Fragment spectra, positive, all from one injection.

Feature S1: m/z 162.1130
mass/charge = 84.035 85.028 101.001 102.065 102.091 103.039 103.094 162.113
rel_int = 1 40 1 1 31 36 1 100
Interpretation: The ion is C7H16NO3+. Estimated probability 1.00. Retention 0.3 min.
Fragment ions: m/z 85.028 C4H5O2+ | m/z 102.091 C5H12NO+ | m/z 103.039 C4H7O3+ | m/z 162.113 C7H16NO3+ (precursor)

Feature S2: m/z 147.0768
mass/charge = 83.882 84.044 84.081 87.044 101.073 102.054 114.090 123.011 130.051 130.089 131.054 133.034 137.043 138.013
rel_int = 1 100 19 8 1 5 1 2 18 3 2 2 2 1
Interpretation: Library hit: Glutamine; C5H10N2O3; [M+H]+; C(CC(N)C(=O)O)C(=N)O. A positional isomer or stereoisomer could give the same spectrum. Compound class: Organic acids and derivatives / Carboxylic acids and derivatives. Retention 0.4 min.
Fragment ions: m/z 84.044 C4H6NO+ | m/z 102.054 C4H8NO2+ | m/z 130.051 C5H8NO3+

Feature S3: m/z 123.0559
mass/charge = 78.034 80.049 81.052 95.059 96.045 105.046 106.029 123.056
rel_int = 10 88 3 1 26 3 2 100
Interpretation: The ion is C6H7N2O+. Likely class: Pyridines and derivatives. Estimated probability 1.00. Retention 0.4 min.
Fragment ions: m/z 78.034 C5H4N+ | m/z 80.049 C5H6N+ | m/z 96.045 C5H6NO+ | m/z 123.056 C6H7N2O+ (precursor)

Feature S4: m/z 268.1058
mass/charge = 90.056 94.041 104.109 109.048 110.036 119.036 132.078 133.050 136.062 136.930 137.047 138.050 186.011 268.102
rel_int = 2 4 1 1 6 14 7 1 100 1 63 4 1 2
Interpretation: Level 2: Adenosine | C10H13N5O4 | [M+H]+ | Nc1ncnc2c1ncn2C1OC(CO)C(O)C1O. (Nucleosides, nucleotides, and analogues / Purine nucleosides). Retention 0.4 min.
Fragment ions: m/z 94.041 C4H4N3+ | m/z 119.036 C5H3N4+ | m/z 136.062 C5H6N5+ protonated adenine | m/z 137.047 C5H5N4O+ | m/z 268.102 C10H14N5O4+ (precursor)

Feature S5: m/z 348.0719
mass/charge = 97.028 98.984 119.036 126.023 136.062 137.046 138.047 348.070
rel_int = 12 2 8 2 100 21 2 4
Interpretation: adenosine 5'-monophosphate, C10H14N5O7P, [M+H]+, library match (level 2). SMILES Nc1ncnc2c1ncn2C1OC(COP(=O)(O)O)C(O)C1O The spectrum does not separate it from 3'-AMP (Nc1ncnc2c1ncn2C1OC(CO)C(OP(=O)(O)O)C1O). (Purine nucleotides). Retention 0.5 min.
Fragment ions: m/z 97.028 C5H5O2+ | m/z 348.070 C10H15N5O7P+ (precursor)

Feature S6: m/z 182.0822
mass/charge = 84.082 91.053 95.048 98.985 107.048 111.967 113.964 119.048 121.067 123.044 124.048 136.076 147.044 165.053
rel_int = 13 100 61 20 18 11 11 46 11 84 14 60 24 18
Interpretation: Tentative: Tyrosine (C9H11NO3, [M+H]+), OC(=O)C(N)Cc1ccc(O)cc1, or a close isomer. (Organic acids and derivatives / Carboxylic acids and derivatives). Retention 0.5 min.
Fragment ions: m/z 91.053 C7H7+ | m/z 95.048 C6H7O+ | m/z 107.048 C7H7O+ | m/z 119.048 C8H7O+ | m/z 123.044 C7H7O2+ | m/z 136.076 C8H10NO+ | m/z 147.044 C9H7O2+

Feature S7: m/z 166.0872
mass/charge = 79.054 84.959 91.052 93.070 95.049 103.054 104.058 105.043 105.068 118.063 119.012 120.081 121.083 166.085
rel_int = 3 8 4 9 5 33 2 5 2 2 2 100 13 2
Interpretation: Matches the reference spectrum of Phenylalanine. Formula C9H11NO2, ion [M+H]+, structure NC(Cc1ccccc1)C(=O)O. Belongs to Organic acids and derivatives / Carboxylic acids and derivatives. Retention 0.7 min.
Fragment ions: m/z 79.054 C6H7+ (piece *c1ccccc1) | m/z 93.070 C7H9+ (piece *Cc1ccccc1) | m/z 95.049 C6H7O+ | m/z 103.054 C8H7+ | m/z 120.081 C8H10N+ phenylalanine immonium | m/z 166.085 C9H12NO2+ (precursor)

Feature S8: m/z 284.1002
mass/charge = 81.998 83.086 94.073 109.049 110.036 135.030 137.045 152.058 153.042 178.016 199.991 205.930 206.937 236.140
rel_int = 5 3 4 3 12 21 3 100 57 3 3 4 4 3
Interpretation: Ion C10H14N5O5+, likely [M+H]+ of C10H13N5O5; structure open. Likely class: Purine nucleosides. Estimated probability 0.95. Retention 0.7 min.
Possible structures for C10H13N5O5 [M+H]+ (probability): Guanosine, Nc1nc2c(ncn2C2OC(CO)C(O)C2O)c(=O)[nH]1, p=0.41 | none of these, p=0.59
Fragment ions: m/z 152.058 C5H6N5O+

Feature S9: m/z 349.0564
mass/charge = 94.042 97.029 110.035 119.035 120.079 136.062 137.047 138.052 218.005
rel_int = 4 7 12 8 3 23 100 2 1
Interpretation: Inosine-5'-monophosphate, C10H13N4O8P, [M+H]+, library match (level 2). SMILES O=c1[nH]cnc2c1ncn2C1OC(COP(=O)(O)O)C(O)C1O Regioisomers cannot be ruled out by MS2. (Nucleosides, nucleotides, and analogues / Purine nucleotides). Retention 0.8 min.
Fragment ions: m/z 97.029 C5H5O2+ | m/z 110.035 C4H4N3O+

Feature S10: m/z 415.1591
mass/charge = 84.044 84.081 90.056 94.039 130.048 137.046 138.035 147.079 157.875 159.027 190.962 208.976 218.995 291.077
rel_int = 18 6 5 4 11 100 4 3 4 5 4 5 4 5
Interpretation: Not annotated. Retention 0.8 min.

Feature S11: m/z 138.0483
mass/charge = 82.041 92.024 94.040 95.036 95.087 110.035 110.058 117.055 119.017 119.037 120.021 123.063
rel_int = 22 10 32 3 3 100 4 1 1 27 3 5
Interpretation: Unknown. Retention 0.8 min.

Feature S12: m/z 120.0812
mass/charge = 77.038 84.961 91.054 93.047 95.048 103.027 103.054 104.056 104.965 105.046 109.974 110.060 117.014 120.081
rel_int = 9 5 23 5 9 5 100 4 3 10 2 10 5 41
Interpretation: The ion is C8H10N+. Estimated probability 1.00. Retention 1.0 min.
Fragment ions: m/z 77.038 C6H5+ | m/z 91.054 C7H7+ | m/z 103.054 C8H7+ | m/z 120.081 C8H10N+ (precursor)

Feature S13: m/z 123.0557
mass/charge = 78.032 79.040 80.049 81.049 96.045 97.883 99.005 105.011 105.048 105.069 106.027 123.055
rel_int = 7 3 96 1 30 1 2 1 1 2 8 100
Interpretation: C6H6N2O, seen as [M+H]+; assigned to Nicotinamide, NC(=O)c1cccnc1. Likely class: Pyridines and derivatives. Estimated probability 0.90. Retention 1.6 min.
Possible structures for C6H6N2O [M+H]+ (probability): Nicotinamide, NC(=O)c1cccnc1, p=0.90 | none of these, p=0.10
Fragment ions: m/z 80.049 C5H6N+ | m/z 96.045 C5H6NO+ | m/z 123.055 C6H7N2O+ (precursor)

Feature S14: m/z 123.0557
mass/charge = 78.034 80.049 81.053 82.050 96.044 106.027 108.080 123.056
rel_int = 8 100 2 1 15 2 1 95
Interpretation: The ion is C6H7N2O+. Likely class: Pyridines and derivatives. May be an in-source fragment. Estimated probability 1.00. Retention 2.2 min.
Fragment ions: m/z 78.034 C5H4N+ | m/z 80.049 C5H6N+ | m/z 96.044 C5H6NO+ | m/z 123.056 C6H7N2O+ (precursor)

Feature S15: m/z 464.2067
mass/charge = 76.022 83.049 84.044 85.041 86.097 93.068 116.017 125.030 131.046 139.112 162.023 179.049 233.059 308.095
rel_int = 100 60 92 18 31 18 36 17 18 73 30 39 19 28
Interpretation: Ion C19H34N3O8S+, likely [M+H]+ of C19H33N3O8S; structure open. Likely class: Carboxylic acids and derivatives. Estimated probability 0.96. Retention 2.6 min.
Possible structures for C19H33N3O8S [M+H]+ (probability): GSHNA, CCCCCC1OC(O)CC1SCC(NC(=O)CCC(N)C(=O)O)C(=O)NCC(=O)O, p=0.30 | 4-hydroxynonenal glutathione, CCCCCC(O)C(CC=O)SCC(NC(=O)CCC(N)C(=O)O)C(=O)NCC(=O)O, p=0.21 | none of these, p=0.49
Fragment ions: m/z 76.022 C2H6NS+ | m/z 83.049 C5H7O+ | m/z 84.044 C4H6NO+ | m/z 85.041 C3H5N2O+ | m/z 86.097 C5H12N+ | m/z 116.017 C4H6NOS+ | m/z 131.046 C4H7N2O3+ | m/z 139.112 C9H15O+ | m/z 162.023 C5H8NO3S+

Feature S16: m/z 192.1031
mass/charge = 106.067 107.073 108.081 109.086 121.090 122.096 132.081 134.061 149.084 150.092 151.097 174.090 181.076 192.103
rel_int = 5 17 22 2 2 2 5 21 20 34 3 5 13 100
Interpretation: The ion is C11H14NO2+. Likely class: Pyridines and derivatives. Estimated probability 1.00. Retention 2.6 min.
Fragment ions: m/z 108.081 C7H10N+ | m/z 122.096 C8H12N+ | m/z 132.081 C9H10N+ | m/z 134.061 C8H8NO+ | m/z 150.092 C9H12NO+ | m/z 192.103 C11H14NO2+ (precursor)

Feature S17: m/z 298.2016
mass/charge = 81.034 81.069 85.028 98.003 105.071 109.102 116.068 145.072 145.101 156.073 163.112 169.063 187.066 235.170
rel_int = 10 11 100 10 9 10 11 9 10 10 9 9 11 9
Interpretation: The ion is C16H28NO4+. Likely class: Fatty Acyls. Estimated probability 0.92. Retention 2.7 min.
Fragment ions: m/z 81.034 C5H5O+ | m/z 81.069 C6H9+ | m/z 85.028 C4H5O2+ | m/z 105.071 C8H9+ | m/z 109.102 C8H13+ | m/z 145.101 C11H13+ | m/z 163.112 C11H15O+ | m/z 235.170 C15H23O2+

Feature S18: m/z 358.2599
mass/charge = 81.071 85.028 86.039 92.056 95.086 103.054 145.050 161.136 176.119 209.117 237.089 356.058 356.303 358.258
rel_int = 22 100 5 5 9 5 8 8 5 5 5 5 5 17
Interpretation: [M+H]+ of CAR 12:1;O, C19H35NO5 (rule-based lipid annotation). Retention 2.9 min.
Fragment ions: m/z 81.071 C6H9+ | m/z 85.028 C4H5O2+ | m/z 95.086 C7H11+ | m/z 103.054 C8H7+ | m/z 145.050 C6H9O4+ | m/z 358.258 C19H36NO5+ (precursor)

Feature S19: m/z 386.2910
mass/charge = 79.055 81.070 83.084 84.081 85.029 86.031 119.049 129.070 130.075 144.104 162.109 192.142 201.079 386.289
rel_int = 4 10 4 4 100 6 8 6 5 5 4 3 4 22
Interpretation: [M+H]+ of CAR 14:1;O, C21H39NO5 (rule-based lipid annotation). Retention 3.0 min.
Fragment ions: m/z 81.070 C6H9+ | m/z 84.081 C5H10N+ | m/z 85.029 C4H5O2+ | m/z 119.049 C8H7O+ | m/z 129.070 C10H9+ | m/z 144.104 C7H14NO2+ | m/z 386.289 C21H40NO5+ (precursor)

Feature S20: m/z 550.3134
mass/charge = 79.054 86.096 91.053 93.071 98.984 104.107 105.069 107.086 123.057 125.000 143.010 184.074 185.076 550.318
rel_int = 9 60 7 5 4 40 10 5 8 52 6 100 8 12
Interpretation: The ion is C26H49NO9P+. Likely class: Glycerophospholipids. Estimated probability 0.93. Retention 3.0 min.
Fragment ions: m/z 79.054 C6H7+ | m/z 86.096 C5H12N+ | m/z 93.071 C7H9+ | m/z 98.984 H4O4P+ | m/z 104.107 C5H14NO+ | m/z 105.069 C8H9+ | m/z 107.086 C8H11+ | m/z 125.000 C2H6O4P+ | m/z 143.010 C2H8O5P+ | m/z 184.074 C5H15NO4P+ | m/z 550.318 C26H49NO9P+ (precursor)

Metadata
Sample origin: Mus musculus
Mass spectrometer: maXis
Material: heart tissue
Health: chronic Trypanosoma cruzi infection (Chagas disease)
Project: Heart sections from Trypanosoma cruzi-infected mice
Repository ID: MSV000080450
